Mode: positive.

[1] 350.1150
low abundance, <10%: 103.0486, 107.0642, 115.0393, 119.0465, 147.0220, 160.0402, 162.0331, 165.0603, 192.0436, 193.0451. less abundant, 10-40%: 113.9965, 114.0330, 118.0608 [C3H8N3O2+], 121.0053 [C2H5N2O2S+], 146.0583, 164.0489, 174.0524. abundant, >40%: 106.0604.
What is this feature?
[M+H]+ of C16H19N3O4S. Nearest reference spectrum Ampicillin, CC1(C)SC2C(NC(=O)C(N)c3ccccc3)C(=O)N2C1C(=O)O; the fit is partial, so an isomer is as likely. (Organoheterocyclic compounds > Lactams). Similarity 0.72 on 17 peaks. Retention 3.1 min.

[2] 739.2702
low abundance, <10%: 101.0205 [C2H6NaO3+], 133.0814, 197.0844, 205.1208 [C13H17O2+], 277.0592, 383.1348, 395.1471, 397.2525 [C29H33O+], 423.1814 [C16H32NaO11+], 503.0950, 737.2827. less abundant, 10-40%: 131.0664, 261.1075, 335.2145, 337.1004, 365.1353, 382.1332. abundant, >40%: 381.1270 [C29H17O+].
Annotation?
The ion is C40H44NaO12+. Retention 6.2 min.

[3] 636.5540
less abundant, 10-40%: 95.0844 [C7H11+], 107.0806, 123.1110, 135.1190, 179.1795 [C13H23+], 211.0944, 325.1961, 337.0992, 338.2702, 340.2970, 603.5261, 633.4465, 634.4386. abundant, >40%: 109.0995, 337.2702, 339.2877 [C21H39O3+], 601.5159 [C39H69O4+], 602.5253 [C39H70O4+•].
Annotation?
Fragments are those of a diacylglycerol. Mass fits DG 18:1_18:2, C39H70O5, as [M+NH4]+. Chain lengths come from the fragments; sn-positions and double-bond positions are open. Retention 10.1 min.

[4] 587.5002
low abundance, <10%: 135.1115, 151.0881, 261.1456 [C14H22NaO3+], 301.1812, 302.1750, 304.1948, 305.2456, 306.2510, 308.2908, 418.2448, 475.3085, 585.4485, 585.4848. less abundant, 10-40%: 284.2654, 303.1917 [C17H28NaO3+], 474.3120. abundant, >40%: 283.2610 [C18H35O2+], 587.5029 [precursor].
Which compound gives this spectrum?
The ion is C36H68NaO4+. Retention 11.5 min.

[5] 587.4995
low abundance, <10%: 133.0849, 275.1635, 283.3023, 302.1768, 304.1937, 305.1990, 323.2513, 412.3651, 474.3086, 475.3089. less abundant, 10-40%: 261.1455 [C14H22NaO3+], 284.2666, 301.1764, 303.1934, 305.2444 [C18H34NaO2+], 585.4462. abundant, >40%: 283.2612 [C18H35O2+], 587.4996 [precursor].
What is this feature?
The ion is C36H68NaO4+. Retention 11.6 min.

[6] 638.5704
low abundance, <10%: 105.0680, 108.0860, 145.0931, 233.0655, 247.2410 [C18H31+], 326.2047, 327.1905, 604.5393, 636.5189. less abundant, 10-40%: 107.0805, 135.1108, 149.1293, 325.1956, 337.1027, 603.5376, 635.5258. abundant, >40%: 339.2886 [C21H39O3+], 340.2941.
What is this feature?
DG 18:1_18:1, C39H72O5, [M+NH4]+; diacylglycerol by its class-specific fragments. Retention 12.9 min.

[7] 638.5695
low abundance, <10%: 95.0832, 97.0963, 109.0968, 121.0997, 123.1138, 135.1137, 247.2405 [C18H31+], 265.2489, 325.2002, 337.0994, 338.1042, 353.2477, 604.5326, 635.5262, 636.5124. less abundant, 10-40%: 340.2922, 603.5320 [C39H71O4+]. abundant, >40%: 339.2865.
Best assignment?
[M+NH4]+ of DG 18:1_18:1, C39H72O5 (rule-based lipid annotation). Retention 13.0 min.

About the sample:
Organism: Homo sapiens
MS platform: maXis
Study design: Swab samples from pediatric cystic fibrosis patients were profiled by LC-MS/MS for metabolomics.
Method: maXis LC-MS/MS
Clinical group: pediatric cystic fibrosis
Data set: Pediatric CF samples
